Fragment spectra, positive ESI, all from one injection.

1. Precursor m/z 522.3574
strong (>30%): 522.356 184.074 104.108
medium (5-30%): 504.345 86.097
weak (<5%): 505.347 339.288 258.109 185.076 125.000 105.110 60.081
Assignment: LPC 18:1, C26H52NO7P, [M+H]+; lysophosphatidylcholine by its class-specific fragments.
Peaks: 86.097 C5H12N+; 104.108 C5H14NO+; 184.074 C5H15NO4P+; 504.345 C26H51NO6P+ (H2O lost); 522.356 C26H53NO7P+ precursor

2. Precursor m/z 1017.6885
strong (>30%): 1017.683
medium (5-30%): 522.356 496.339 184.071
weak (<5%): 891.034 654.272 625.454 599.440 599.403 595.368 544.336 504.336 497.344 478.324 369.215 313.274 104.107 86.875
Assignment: No confident match or formula.

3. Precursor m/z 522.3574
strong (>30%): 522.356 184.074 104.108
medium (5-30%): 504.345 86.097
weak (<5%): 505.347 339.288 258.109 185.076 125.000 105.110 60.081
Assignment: Fragments are those of a lysophosphatidylcholine. Mass fits LPC 18:1, C26H52NO7P, as [M+H]+. Co-elutes with scan 2, which gives this ion as a fragment: possibly formed in the source.
Peaks: 86.097 C5H12N+; 104.108 C5H14NO+; 184.074 C5H15NO4P+; 504.345 C26H51NO6P+ (H2O lost); 522.356 C26H53NO7P+ precursor

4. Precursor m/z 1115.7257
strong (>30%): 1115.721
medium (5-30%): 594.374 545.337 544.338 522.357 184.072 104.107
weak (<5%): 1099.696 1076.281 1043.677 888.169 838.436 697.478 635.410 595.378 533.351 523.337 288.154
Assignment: No annotation.

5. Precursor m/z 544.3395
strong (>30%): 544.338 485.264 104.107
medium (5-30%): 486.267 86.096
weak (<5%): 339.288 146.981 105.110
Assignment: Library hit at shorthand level: LPC 18:1 | C26H52NO7P | [M+Na]+. Class: lysophosphatidylcholine.
Peaks: 86.096 C5H12N+; 104.107 C5H14NO+; 146.981 C2H5NaO4P+; 339.288 C21H39O3+; 485.264 C23H43NaO7P+ (C3H9N lost); 544.338 C26H52NNaO7P+ precursor

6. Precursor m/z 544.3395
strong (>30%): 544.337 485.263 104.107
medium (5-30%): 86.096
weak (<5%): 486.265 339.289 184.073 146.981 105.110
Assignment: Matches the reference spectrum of LPC 18:1: C26H52NO7P, ion [M+Na]+. Compound class: lysophosphatidylcholine.
Peaks: 86.096 C5H12N+; 104.107 C5H14NO+; 146.981 C2H5NaO4P+; 339.289 C21H39O3+; 485.263 C23H43NaO7P+ (C3H9N lost); 544.337 C26H52NNaO7P+ precursor

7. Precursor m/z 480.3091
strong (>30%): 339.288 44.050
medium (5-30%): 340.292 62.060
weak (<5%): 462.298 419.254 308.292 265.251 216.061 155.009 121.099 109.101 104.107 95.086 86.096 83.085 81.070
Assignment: Level 3: LPE 18:1 | C23H46NO7P | [M+H]+.
Peaks: 44.050 C2H6N+; 62.060 C2H8NO+; 155.009 C3H8O5P+; 339.288 C21H39O3+

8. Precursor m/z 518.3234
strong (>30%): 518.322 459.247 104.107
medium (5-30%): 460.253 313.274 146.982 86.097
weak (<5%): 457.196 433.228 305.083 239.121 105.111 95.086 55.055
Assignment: LPC 16:0, C24H50NO7P, [M+Na]+ (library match). Branching and the place of the chain on the backbone are not determined. Compound class: lysophosphatidylcholine.
Peaks: 86.097 C5H12N+; 104.107 C5H14NO+; 146.982 C2H5NaO4P+; 313.274 C19H37O3+; 459.247 C21H41NaO7P+ (C3H9N lost); 518.322 C24H50NNaO7P+ precursor

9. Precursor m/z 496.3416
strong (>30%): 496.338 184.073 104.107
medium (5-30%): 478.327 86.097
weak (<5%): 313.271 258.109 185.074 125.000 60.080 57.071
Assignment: [M+H]+ of LPC 16:0, C24H50NO7P (rule-based lipid annotation). The spectrum gives chain length, not branching or attachment site.
Peaks: 86.097 C5H12N+; 104.107 C5H14NO+; 184.073 C5H15NO4P+; 478.327 C24H49NO6P+ (H2O lost); 496.338 C24H51NO7P+ precursor

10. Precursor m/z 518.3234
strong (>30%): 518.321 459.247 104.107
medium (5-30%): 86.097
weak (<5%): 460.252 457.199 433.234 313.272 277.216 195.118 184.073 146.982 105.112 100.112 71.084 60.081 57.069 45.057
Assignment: Lipid LPC 16:0 (C24H50NO7P, [M+Na]+), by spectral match.
Peaks: 57.069 C4H9+; 60.081 C3H10N+; 86.097 C5H12N+; 104.107 C5H14NO+; 146.982 C2H5NaO4P+; 313.272 C19H37O3+; 459.247 C21H41NaO7P+ (C3H9N lost); 518.321 C24H50NNaO7P+ precursor

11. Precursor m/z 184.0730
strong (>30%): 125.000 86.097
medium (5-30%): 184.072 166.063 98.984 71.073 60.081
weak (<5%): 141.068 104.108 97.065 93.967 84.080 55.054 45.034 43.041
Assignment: The ion is C5H15NO4P+. Confidence 1.00.
Peaks: 60.081 C3H10N+; 86.097 C5H12N+ (H3PO4 lost); 98.984 H4O4P+ (C5H11N lost); 125.000 C2H6O4P+ (C3H9N lost); 166.063 C5H13NO3P+ (H2O lost); 184.072 C5H15NO4P+ precursor

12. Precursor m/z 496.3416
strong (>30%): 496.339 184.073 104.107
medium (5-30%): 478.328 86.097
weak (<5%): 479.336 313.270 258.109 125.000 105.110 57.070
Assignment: Fragments are those of a lysophosphatidylcholine. Mass fits LPC 16:0, C24H50NO7P, as [M+H]+.
Peaks: 86.097 C5H12N+; 104.107 C5H14NO+; 184.073 C5H15NO4P+; 478.328 C24H49NO6P+ (H2O lost); 496.339 C24H51NO7P+ precursor

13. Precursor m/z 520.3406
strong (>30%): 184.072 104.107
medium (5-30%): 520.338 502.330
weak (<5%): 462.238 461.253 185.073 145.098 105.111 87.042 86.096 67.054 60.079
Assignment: Lipid: LPC 18:2 (C26H50NO7P, [M+H]+).
Peaks: 86.096 C5H12N+; 104.107 C5H14NO+; 184.072 C5H15NO4P+; 502.330 C26H49NO6P+ (H2O lost); 520.338 C26H51NO7P+ precursor

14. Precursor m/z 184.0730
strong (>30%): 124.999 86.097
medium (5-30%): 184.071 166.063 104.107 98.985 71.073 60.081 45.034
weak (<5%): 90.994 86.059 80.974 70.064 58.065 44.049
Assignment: The ion is C5H15NO4P+. Confidence 1.00. May be an in-source fragment of scan 13.
Peaks: 45.034 C2H5O+; 60.081 C3H10N+; 86.097 C5H12N+ (H3PO4 lost); 98.985 H4O4P+ (C5H11N lost); 104.107 C5H14NO+ (HPO3 lost); 124.999 C2H6O4P+ (C3H9N lost); 166.063 C5H13NO3P+ (H2O lost); 184.071 C5H15NO4P+ precursor

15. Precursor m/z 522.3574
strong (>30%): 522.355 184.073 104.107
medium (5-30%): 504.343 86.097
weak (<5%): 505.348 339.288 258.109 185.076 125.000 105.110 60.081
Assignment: Lipid: LPC 18:1 (C26H52NO7P, [M+H]+). The chain is known only by its carbons and double bonds.
Peaks: 86.097 C5H12N+; 104.107 C5H14NO+; 184.073 C5H15NO4P+; 504.343 C26H51NO6P+ (H2O lost); 522.355 C26H53NO7P+ precursor

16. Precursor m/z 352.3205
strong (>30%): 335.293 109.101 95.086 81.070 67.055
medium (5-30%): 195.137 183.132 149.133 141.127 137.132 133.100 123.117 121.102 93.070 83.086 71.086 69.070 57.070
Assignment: Ion C22H42NO2+, likely [M+NH4]+ of C22H38O2; structure open. Confidence 0.95.
Peaks: 57.070 C4H9+; 67.055 C5H7+; 69.070 C5H9+; 71.086 C5H11+; 81.070 C6H9+; 83.086 C6H11+; 93.070 C7H9+; 95.086 C7H11+; 109.101 C8H13+; 121.102 C9H13+; 123.117 C9H15+; 133.100 C10H13+; 137.132 C10H17+; 141.127 C9H17O+; 149.133 C11H17+; 195.137 C12H19O2+; 335.293 C22H39O2+ (NH3 lost)

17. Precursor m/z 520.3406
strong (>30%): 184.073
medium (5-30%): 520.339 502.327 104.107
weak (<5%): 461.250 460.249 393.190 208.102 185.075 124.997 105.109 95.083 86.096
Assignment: Lipid: LPC 18:2 (C26H50NO7P, [M+H]+).
Peaks: 104.107 C5H14NO+; 184.073 C5H15NO4P+; 502.327 C26H49NO6P+ (H2O lost); 520.339 C26H51NO7P+ precursor

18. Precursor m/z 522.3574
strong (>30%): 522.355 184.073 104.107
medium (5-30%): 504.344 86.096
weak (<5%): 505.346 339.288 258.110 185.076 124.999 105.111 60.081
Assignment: lysophosphatidylcholine; LPC 18:1; C26H52NO7P; [M+H]+. The chain is known only by its carbons and double bonds.
Peaks: 86.096 C5H12N+; 104.107 C5H14NO+; 184.073 C5H15NO4P+; 504.344 C26H51NO6P+ (H2O lost); 522.355 C26H53NO7P+ precursor

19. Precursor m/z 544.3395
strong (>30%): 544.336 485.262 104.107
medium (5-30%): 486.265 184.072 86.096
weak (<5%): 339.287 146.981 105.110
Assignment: C26H52NO7P, seen as [M+Na]+: LPC 18:1.
Peaks: 86.096 C5H12N+; 104.107 C5H14NO+; 146.981 C2H5NaO4P+; 485.262 C23H43NaO7P+ (C3H9N lost); 544.336 C26H52NNaO7P+ precursor

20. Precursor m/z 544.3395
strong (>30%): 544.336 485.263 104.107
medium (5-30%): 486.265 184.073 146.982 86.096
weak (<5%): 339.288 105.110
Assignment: C26H52NO7P, seen as [M+Na]+: LPC 18:1. Compound class: lysophosphatidylcholine.
Peaks: 86.096 C5H12N+; 104.107 C5H14NO+; 146.982 C2H5NaO4P+; 485.263 C23H43NaO7P+ (C3H9N lost); 544.336 C26H52NNaO7P+ precursor

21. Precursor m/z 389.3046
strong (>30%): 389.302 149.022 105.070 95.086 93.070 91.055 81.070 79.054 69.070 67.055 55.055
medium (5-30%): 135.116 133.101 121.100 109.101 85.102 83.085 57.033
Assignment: The ion is C25H41O3+. Confidence 1.00.
Peaks: 55.055 C4H7+; 57.033 C3H5O+; 67.055 C5H7+; 69.070 C5H9+; 79.054 C6H7+; 81.070 C6H9+; 83.085 C6H11+; 85.102 C6H13+; 91.055 C7H7+; 93.070 C7H9+; 95.086 C7H11+; 105.070 C8H9+; 109.101 C8H13+; 121.100 C9H13+; 133.101 C10H13+; 135.116 C10H15+; 149.022 C8H5O3+; 389.302 C25H41O3+ precursor

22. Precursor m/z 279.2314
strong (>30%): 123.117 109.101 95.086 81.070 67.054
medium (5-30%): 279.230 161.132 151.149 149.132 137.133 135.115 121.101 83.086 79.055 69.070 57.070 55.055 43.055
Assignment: The ion is C18H31O2+. Class: Fatty Acyls. Confidence 1.00.
Peaks: 43.055 C3H7+; 55.055 C4H7+; 57.070 C4H9+; 67.054 C5H7+; 69.070 C5H9+; 79.055 C6H7+; 81.070 C6H9+; 83.086 C6H11+; 95.086 C7H11+; 109.101 C8H13+; 121.101 C9H13+; 123.117 C9H15+; 137.133 C10H17+; 149.132 C11H17+; 161.132 C12H17+; 279.230 C18H31O2+ precursor

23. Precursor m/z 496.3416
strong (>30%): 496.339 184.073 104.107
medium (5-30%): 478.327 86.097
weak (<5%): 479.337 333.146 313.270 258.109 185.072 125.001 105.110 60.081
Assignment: LPC 16:0, C24H50NO7P, [M+H]+; lysophosphatidylcholine by its class-specific fragments.
Peaks: 86.097 C5H12N+; 104.107 C5H14NO+; 184.073 C5H15NO4P+; 478.327 C24H49NO6P+ (H2O lost); 496.339 C24H51NO7P+ precursor

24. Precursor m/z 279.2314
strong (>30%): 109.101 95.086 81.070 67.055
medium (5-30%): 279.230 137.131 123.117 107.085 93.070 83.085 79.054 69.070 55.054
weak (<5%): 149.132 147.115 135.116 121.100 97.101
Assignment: The ion is C18H31O2+. Class: Fatty Acyls. Confidence 1.00.
Peaks: 55.054 C4H7+; 67.055 C5H7+; 69.070 C5H9+; 79.054 C6H7+; 81.070 C6H9+; 83.085 C6H11+; 93.070 C7H9+; 95.086 C7H11+; 107.085 C8H11+; 109.101 C8H13+; 121.100 C9H13+; 123.117 C9H15+; 135.116 C10H15+; 279.230 C18H31O2+ precursor

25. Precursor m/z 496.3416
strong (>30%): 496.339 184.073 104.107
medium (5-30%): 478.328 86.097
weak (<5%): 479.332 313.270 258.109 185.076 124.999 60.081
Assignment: [M+H]+ of LPC 16:0, C24H50NO7P (rule-based lipid annotation).
Peaks: 86.097 C5H12N+; 104.107 C5H14NO+; 184.073 C5H15NO4P+; 478.328 C24H49NO6P+ (H2O lost); 496.339 C24H51NO7P+ precursor

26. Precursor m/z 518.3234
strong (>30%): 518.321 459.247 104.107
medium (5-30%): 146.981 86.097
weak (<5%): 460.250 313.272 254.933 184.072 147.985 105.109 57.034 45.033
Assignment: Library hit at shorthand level: LPC 16:0 | C24H50NO7P | [M+Na]+. Belongs to lysophosphatidylcholine.
Peaks: 86.097 C5H12N+; 104.107 C5H14NO+; 146.981 C2H5NaO4P+; 313.272 C19H37O3+; 459.247 C21H41NaO7P+ (C3H9N lost); 518.321 C24H50NNaO7P+ precursor

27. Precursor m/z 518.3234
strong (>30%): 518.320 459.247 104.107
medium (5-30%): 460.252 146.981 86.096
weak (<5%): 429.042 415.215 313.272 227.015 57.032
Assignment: C24H50NO7P, seen as [M+Na]+: LPC 16:0. Class: lysophosphatidylcholine.
Peaks: 86.096 C5H12N+; 104.107 C5H14NO+; 146.981 C2H5NaO4P+; 313.272 C19H37O3+; 459.247 C21H41NaO7P+ (C3H9N lost); 518.320 C24H50NNaO7P+ precursor

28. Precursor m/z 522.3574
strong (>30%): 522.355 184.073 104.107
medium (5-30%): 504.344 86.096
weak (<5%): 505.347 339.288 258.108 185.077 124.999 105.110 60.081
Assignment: Lipid: LPC 18:1 (C26H52NO7P, [M+H]+).
Peaks: 86.096 C5H12N+; 104.107 C5H14NO+; 184.073 C5H15NO4P+; 504.344 C26H51NO6P+ (H2O lost); 522.355 C26H53NO7P+ precursor

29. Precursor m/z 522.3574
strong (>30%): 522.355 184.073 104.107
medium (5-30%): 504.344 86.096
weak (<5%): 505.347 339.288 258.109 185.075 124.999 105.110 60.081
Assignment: Lipid: LPC 18:1 (C26H52NO7P, [M+H]+).
Peaks: 86.096 C5H12N+; 104.107 C5H14NO+; 184.073 C5H15NO4P+; 504.344 C26H51NO6P+ (H2O lost); 522.355 C26H53NO7P+ precursor

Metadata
Organism: Homo sapiens
MS platform: 6545 Q-TOF LC/MS
Study: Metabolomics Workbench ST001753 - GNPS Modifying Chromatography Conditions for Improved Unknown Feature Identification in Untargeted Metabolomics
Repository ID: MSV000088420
